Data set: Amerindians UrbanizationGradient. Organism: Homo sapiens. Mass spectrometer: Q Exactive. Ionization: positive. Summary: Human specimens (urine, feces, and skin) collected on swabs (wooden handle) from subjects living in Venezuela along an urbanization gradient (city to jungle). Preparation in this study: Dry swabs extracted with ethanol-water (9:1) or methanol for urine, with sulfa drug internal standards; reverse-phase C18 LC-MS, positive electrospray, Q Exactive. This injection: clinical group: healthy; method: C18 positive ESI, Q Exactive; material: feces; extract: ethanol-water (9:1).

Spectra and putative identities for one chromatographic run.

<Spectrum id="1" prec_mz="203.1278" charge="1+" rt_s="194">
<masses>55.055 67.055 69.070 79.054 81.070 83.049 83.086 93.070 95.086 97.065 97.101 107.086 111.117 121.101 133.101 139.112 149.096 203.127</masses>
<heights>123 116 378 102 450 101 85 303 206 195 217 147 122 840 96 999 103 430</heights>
<label>"C4H7+" "C5H7+" "C5H9+" "C6H7+" "C6H9+" "C5H7O+" "" "C7H9+" "C7H11+" "C6H9O+" "C7H13+" "C8H11+" "C8H15+" "" "" "C9H15O+" "C10H13O+" "C10H19O4+ precursor"</label>
</Spectrum>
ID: C10H18O4, [M+H]+: Sebacic acid or an isomer (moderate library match). O=C(O)CCCCCCCCC(=O)O Lipid shorthand: FA 10:1;O2.

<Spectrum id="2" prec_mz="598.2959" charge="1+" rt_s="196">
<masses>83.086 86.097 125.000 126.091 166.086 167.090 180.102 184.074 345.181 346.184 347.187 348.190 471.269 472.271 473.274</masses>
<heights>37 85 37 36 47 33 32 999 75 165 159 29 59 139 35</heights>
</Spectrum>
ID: No annotation.

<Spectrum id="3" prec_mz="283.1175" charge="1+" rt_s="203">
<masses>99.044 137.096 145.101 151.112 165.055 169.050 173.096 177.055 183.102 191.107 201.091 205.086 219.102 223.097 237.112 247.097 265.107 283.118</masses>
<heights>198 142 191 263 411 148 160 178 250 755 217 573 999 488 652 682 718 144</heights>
<label>"C5H7O2+" "C9H13O+" "C11H13+" "C10H15O+" "C9H9O3+" "C8H9O4+" "C12H13O+" "C10H9O3+" "C10H15O3+" "C12H15O2+" "C13H13O2+" "C12H13O3+" "C13H15O3+" "C12H15O4+" "C13H17O4+" "C14H15O4+" "C14H17O5+" "C14H19O6+ precursor"</label>
</Spectrum>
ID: Likely formula C14H18O6 ([M+H]+, ion C14H19O6+).

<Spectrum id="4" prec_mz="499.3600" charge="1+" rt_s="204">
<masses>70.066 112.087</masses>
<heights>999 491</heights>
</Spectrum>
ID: Unknown.

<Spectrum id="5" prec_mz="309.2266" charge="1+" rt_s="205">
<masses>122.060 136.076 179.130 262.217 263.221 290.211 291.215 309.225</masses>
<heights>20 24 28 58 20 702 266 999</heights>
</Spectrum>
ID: No confident match or formula.

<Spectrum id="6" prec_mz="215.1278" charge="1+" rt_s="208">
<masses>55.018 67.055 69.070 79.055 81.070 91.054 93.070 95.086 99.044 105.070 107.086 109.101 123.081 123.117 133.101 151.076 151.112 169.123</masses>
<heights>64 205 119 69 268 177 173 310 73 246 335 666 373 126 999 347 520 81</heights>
<label>"C3H3O+" "C5H7+" "C5H9+" "C6H7+" "C6H9+" "C7H7+" "C7H9+" "C7H11+" "C5H7O2+" "C8H9+" "C8H11+" "C8H13+" "C8H11O+" "C9H15+" "" "" "C10H15O+" "C10H17O2+"</label>
</Spectrum>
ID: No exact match. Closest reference: FA 12:2;O2 ([M+H]+ 229.1434), shifted by -14.0157 (-CH2). (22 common, 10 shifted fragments) So [M+H]+ of C11H18O4. Most simply one CH2 fewer (demethylated form or lower homolog), position undetermined. The link is tentative.

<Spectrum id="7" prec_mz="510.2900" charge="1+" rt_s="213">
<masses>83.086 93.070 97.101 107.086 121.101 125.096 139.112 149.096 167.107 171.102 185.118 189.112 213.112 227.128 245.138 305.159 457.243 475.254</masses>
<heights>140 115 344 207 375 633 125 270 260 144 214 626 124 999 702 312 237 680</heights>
<label>"C6H11+" "C7H9+" "C7H13+" "C8H11+" "" "C8H13O+" "C9H15O+" "C10H13O+" "C10H15O2+" "C9H15O3+" "C10H17O3+" "C9H17O4+" "C11H17O4+" "C12H19O4+" "C12H21O5+" "C14H25O7+" "C23H37O9+" "C23H39O10+"</label>
</Spectrum>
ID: Likely formula C23H40O11 ([M+NH4]+, ion C23H44NO11+).

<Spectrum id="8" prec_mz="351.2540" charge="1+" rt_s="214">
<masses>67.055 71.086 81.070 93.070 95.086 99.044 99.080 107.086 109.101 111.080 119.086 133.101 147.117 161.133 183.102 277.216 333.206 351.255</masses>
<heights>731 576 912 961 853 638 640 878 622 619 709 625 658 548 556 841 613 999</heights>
<label>"C5H7+" "C5H11+" "C6H9+" "C7H9+" "C7H11+" "C5H7O2+" "C6H11O+" "C8H11+" "C8H13+" "C7H11O+" "C9H11+" "" "C11H15+" "C12H17+" "C10H15O3+" "C18H29O2+" "" "C21H35O4+ precursor"</label>
</Spectrum>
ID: Best ion formula, uncertain: C21H35O4+.

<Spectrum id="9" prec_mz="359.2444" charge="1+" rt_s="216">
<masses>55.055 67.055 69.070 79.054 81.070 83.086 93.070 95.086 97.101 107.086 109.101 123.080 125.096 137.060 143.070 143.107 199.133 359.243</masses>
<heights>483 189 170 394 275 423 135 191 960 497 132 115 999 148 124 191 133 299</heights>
<label>"C4H7+" "C5H7+" "C5H9+" "C6H7+" "C6H9+" "C6H11+" "C7H9+" "C7H11+" "C7H13+" "C8H11+" "" "C8H11O+" "C8H13O+" "" "C7H11O3+" "C8H15O2+" "C11H19O3+" "C19H35O6+ precursor"</label>
</Spectrum>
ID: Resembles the [M+H]+ spectrum of Bonactin (CCC(O)CC1CCC(C(C)C(=O)OC(C)CC2CCC(C(C)C(=O)O)O2)O1, m/z 401.2534); the precursor differs by -C2H2O. 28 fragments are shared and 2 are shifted. Formula C19H34O6, [M+H]+. The link is tentative.

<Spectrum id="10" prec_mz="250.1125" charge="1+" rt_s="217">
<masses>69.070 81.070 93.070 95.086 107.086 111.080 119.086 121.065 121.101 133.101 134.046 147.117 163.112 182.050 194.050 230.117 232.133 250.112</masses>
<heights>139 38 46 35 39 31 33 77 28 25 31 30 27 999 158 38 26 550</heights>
<label>"C5H9+" "" "C7H9+" "" "" "" "" "" "" "" "" "" "" "C6H8N5S+" "C7H8N5S+" "" "" "C11H16N5S+ precursor"</label>
</Spectrum>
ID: Likely formula C11H15N5S ([M+H]+, ion C11H16N5S+).
Possible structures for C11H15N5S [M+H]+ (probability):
- N-(3-methylbut-2-enyl)-2-methylsulfanyl-7H-purin-6-amine, CSc1nc(NCC=C(C)C)c2[nH]cnc2n1 0.52
- none of these 0.48

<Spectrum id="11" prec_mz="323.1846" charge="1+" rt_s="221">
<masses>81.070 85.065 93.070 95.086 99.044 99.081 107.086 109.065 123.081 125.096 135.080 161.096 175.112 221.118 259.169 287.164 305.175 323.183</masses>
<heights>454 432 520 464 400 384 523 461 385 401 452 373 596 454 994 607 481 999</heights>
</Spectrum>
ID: No confident match or formula.

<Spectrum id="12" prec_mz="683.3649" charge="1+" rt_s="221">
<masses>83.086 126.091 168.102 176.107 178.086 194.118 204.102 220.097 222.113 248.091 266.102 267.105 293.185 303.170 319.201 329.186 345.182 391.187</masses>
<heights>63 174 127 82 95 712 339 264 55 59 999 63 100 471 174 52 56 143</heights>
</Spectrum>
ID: Not annotated.

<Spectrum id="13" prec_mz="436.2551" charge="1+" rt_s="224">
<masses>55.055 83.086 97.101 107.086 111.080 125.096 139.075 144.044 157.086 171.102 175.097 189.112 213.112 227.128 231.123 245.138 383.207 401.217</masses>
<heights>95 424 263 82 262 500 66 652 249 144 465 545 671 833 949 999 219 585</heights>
<label>"C4H7+" "C6H11+" "C7H13+" "C8H11+" "C7H11O+" "C8H13O+" "C8H11O2+" "" "C8H13O3+" "C9H15O3+" "C8H15O4+" "C9H17O4+" "C11H17O4+" "C12H19O4+" "C11H19O5+" "C12H21O5+" "C20H31O7+" "C20H33O8+"</label>
</Spectrum>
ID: The ion is C20H38NO9+. Class: Glycerolipids.

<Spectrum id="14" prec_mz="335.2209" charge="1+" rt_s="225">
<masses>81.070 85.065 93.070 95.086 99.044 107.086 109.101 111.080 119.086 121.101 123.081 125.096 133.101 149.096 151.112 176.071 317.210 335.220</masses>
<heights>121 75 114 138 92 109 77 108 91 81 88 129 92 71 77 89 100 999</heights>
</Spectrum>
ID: No confident match or formula.

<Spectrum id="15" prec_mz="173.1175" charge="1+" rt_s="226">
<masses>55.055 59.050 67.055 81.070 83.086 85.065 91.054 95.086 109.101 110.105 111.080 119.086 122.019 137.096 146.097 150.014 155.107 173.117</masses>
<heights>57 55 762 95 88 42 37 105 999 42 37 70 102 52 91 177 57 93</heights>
<label>"C4H7+" "C3H7O+" "C5H7+" "C6H9+" "C6H11+" "C5H9O+" "C7H7+" "C7H11+" "C8H13+" "" "C7H11O+" "C9H11+" "" "C9H13O+" "" "" "C9H15O2+" "C9H17O3+ precursor"</label>
</Spectrum>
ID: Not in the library, but it fragments like FA 9:2 offset by +18.0106 = +H2O. 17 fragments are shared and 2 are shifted. That gives C9H17O3+. Most simply water added: a hydrated form, or a less dehydrated ion of the same compound, position undetermined. The link is tentative.

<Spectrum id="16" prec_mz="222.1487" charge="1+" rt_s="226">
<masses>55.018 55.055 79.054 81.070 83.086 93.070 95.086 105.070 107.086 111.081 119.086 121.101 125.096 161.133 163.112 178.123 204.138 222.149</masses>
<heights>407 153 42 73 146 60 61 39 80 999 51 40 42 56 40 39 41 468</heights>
<label>"C3H3O+" "C4H7+" "C6H7+" "C6H9+" "C6H11+" "C7H9+" "C7H11+" "" "C8H11+" "C7H11O+" "C9H11+" "" "C8H13O+" "C12H17+" "C11H15O+" "" "C13H18NO+" "C13H20NO2+ precursor"</label>
</Spectrum>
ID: The ion is C13H20NO2+.

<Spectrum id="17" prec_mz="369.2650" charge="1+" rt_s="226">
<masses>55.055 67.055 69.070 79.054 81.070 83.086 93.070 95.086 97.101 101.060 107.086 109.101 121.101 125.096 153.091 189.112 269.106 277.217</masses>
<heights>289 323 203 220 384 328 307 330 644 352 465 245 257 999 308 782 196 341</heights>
<label>"C4H7+" "C5H7+" "C5H9+" "C6H7+" "C6H9+" "C6H11+" "C7H9+" "C7H11+" "C7H13+" "C5H9O2+" "C8H11+" "C8H13+" "" "C8H13O+" "C9H13O2+" "C9H17O4+" "" "C18H29O2+"</label>
</Spectrum>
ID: The ion is C21H37O5+.

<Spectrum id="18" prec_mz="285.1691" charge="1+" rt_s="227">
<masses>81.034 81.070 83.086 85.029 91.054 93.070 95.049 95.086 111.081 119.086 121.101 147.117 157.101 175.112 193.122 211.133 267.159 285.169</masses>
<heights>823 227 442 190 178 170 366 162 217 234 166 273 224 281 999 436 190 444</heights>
<label>"C5H5O+" "C6H9+" "C6H11+" "C4H5O2+" "C7H7+" "C7H9+" "C6H7O+" "C7H11+" "C7H11O+" "C9H11+" "" "C11H15+" "C12H13+" "C12H15O+" "C12H17O2+" "C12H19O3+" "C15H23O4+" "C15H25O5+ precursor"</label>
</Spectrum>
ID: The ion is C15H25O5+. Class: Fatty Acyls.

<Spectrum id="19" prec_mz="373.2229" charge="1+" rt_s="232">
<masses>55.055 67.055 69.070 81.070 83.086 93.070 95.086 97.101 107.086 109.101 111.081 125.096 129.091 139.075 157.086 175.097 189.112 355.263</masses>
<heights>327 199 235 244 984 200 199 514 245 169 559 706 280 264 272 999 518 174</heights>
<label>"C4H7+" "C5H7+" "C5H9+" "C6H9+" "C6H11+" "C7H9+" "C7H11+" "C7H13+" "C8H11+" "C8H13+" "C7H11O+" "C8H13O+" "C7H13O2+" "C8H11O2+" "C8H13O3+" "C8H15O4+" "C9H17O4+" ""</label>
</Spectrum>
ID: Best ion formula, uncertain: C19H33O7+.

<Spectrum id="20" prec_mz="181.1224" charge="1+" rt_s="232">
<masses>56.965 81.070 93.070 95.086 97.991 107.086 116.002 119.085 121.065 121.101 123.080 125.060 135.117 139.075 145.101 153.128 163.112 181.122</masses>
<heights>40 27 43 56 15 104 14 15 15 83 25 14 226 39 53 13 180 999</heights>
<label>"" "C6H9+" "C7H9+" "C7H11+" "" "C8H11+" "" "C9H11+" "C8H9O+" "" "C8H11O+" "C7H9O2+" "C10H15+" "C8H11O2+" "C11H13+" "C10H17O+" "C11H15O+" "C11H17O2+ precursor"</label>
</Spectrum>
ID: [M+H]+ of Dihydroactinidiolide (C11H16O2); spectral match. CC1(C)CCCC2(C)OC(=O)C=C12. (Organoheterocyclic compounds > Benzofurans)

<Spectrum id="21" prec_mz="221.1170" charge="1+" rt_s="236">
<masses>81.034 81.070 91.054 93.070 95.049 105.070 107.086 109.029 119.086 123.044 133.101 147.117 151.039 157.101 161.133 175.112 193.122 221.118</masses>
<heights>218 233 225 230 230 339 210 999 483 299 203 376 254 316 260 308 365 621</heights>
<label>"C5H5O+" "C6H9+" "C7H7+" "C7H9+" "C6H7O+" "C8H9+" "C8H11+" "C6H5O2+" "C9H11+" "C7H7O2+" "" "C11H15+" "" "C12H13+" "" "" "" "C13H17O3+ precursor"</label>
</Spectrum>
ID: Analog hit: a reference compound | C=C(C(=O)O)C1CCC2(C)CCCC(=C)C2C1O | [M+H]+ | delta -30.0470 | -C2H6. 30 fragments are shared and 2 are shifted. Formula C13H16O3, [M+H]+. The formula is firmer than the structure.

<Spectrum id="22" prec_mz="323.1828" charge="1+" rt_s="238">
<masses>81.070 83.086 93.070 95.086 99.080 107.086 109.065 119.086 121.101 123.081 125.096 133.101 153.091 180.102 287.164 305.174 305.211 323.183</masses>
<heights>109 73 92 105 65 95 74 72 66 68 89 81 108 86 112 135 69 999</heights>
<label>"C6H9+" "C6H11+" "C7H9+" "C7H11+" "C6H11O+" "C8H11+" "C7H9O+" "C9H11+" "" "C8H11O+" "C8H13O+" "" "C9H13O2+" "" "" "C16H26NaO4+" "" "C16H28NaO5+ precursor"</label>
</Spectrum>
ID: Likely formula C16H28O5 ([M+Na]+, ion C16H28NaO5+). This ion alone may not settle the call.

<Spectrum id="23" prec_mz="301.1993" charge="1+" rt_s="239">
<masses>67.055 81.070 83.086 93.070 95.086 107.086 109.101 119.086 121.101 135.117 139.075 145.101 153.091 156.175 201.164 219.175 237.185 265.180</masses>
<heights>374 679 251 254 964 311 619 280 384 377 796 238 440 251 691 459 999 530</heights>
<label>"C5H7+" "C6H9+" "C6H11+" "C7H9+" "C7H11+" "C8H11+" "C8H13+" "C9H11+" "" "C10H15+" "C8H11O2+" "C11H13+" "C9H13O2+" "" "C15H21+" "C15H23O+" "C15H25O2+" "C16H25O3+"</label>
</Spectrum>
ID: Likely formula C16H28O5 ([M+H]+, ion C16H29O5+).
Possible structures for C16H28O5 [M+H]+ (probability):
- O=C(O)CCCCCCCC(=O)CCCCCCC(=O)O (in silico) 0.11
- none of these 0.89

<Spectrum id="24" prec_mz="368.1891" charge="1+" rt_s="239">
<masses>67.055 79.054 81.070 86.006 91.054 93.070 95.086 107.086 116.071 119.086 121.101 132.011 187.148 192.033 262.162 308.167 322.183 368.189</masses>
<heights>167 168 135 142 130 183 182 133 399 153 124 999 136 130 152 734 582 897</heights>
<label>"C5H7+" "C6H7+" "C6H9+" "C3H4NS+" "C7H7+" "C7H9+" "C7H11+" "C8H11+" "C5H10NO2+" "C9H11+" "" "C4H6NO2S+" "C14H19+" "C6H10NO4S+" "C16H24NS+" "C17H26NO2S+" "C18H28NO2S+" "C19H30NO4S+ precursor"</label>
</Spectrum>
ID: The ion is C19H30NO4S+.

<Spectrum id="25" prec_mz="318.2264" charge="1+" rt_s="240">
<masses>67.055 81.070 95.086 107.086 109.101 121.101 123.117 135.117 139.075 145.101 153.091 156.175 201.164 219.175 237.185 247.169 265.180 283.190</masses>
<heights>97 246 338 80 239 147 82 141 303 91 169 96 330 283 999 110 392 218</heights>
<label>"C5H7+" "C6H9+" "C7H11+" "C8H11+" "C8H13+" "" "C9H15+" "C10H15+" "C8H11O2+" "C11H13+" "C9H13O2+" "C10H22N+" "C15H21+" "C15H23O+" "C15H25O2+" "C16H23O2+" "C16H25O3+" "C16H27O4+"</label>
</Spectrum>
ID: Likely formula C16H28O5 ([M+NH4]+, ion C16H32NO5+).

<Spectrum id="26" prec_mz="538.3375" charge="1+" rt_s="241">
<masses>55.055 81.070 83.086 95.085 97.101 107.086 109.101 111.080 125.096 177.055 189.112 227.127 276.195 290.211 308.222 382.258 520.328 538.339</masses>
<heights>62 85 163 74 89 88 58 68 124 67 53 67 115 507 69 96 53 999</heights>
<label>"C4H7+" "C6H9+" "C6H11+" "C7H11+" "C7H13+" "C8H11+" "C8H13+" "C7H11O+" "C8H13O+" "C10H9O3+" "C9H17O4+" "C12H19O4+" "C17H26NO2+" "C18H28NO2+" "C18H30NO3+" "C21H36NO5+" "C29H46NO7+" "C29H48NO8+ precursor"</label>
</Spectrum>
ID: Level 4: C29H48NO8+.

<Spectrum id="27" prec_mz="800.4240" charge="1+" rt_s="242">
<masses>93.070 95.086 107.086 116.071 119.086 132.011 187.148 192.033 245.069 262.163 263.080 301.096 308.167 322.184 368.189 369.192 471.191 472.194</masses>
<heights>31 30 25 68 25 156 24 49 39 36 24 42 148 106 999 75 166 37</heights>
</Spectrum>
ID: No confident match or formula.

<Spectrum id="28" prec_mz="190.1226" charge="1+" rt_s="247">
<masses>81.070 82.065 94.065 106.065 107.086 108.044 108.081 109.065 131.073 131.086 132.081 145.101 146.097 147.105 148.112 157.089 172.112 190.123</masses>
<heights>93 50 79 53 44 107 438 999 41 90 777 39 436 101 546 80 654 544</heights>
<label>"C6H9+" "C5H8N+" "C6H8N+" "C7H8N+" "C8H11+" "C6H6NO+" "C7H10N+" "C7H9O+" "" "C10H11+" "C9H10N+" "" "C10H12N+" "C10H13N+•" "C10H14N+" "" "C12H14N+" "C12H16NO+ precursor"</label>
</Spectrum>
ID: Likely formula C12H15NO ([M+H]+, ion C12H16NO+).

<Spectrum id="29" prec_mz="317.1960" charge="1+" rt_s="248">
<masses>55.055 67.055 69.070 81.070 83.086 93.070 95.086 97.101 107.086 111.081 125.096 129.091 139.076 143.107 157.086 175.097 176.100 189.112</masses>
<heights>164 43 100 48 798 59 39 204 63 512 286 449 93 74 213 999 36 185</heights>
<label>"C4H7+" "C5H7+" "C5H9+" "C6H9+" "C6H11+" "C7H9+" "" "C7H13+" "C8H11+" "C7H11O+" "C8H13O+" "C7H13O2+" "C8H11O2+" "C8H15O2+" "C8H13O3+" "C8H15O4+" "" "C9H17O4+"</label>
</Spectrum>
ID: Likely formula C16H28O6 ([M+H]+, ion C16H29O6+).
Possible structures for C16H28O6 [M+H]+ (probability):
- O=C(O)CCCCCCCOC(=O)CCCCCCC(=O)O (in silico) 0.14
- CCC(CCCC(=O)O)COC(=O)CCCCCCC(=O)O (in silico) 0.04
- none of these 0.82
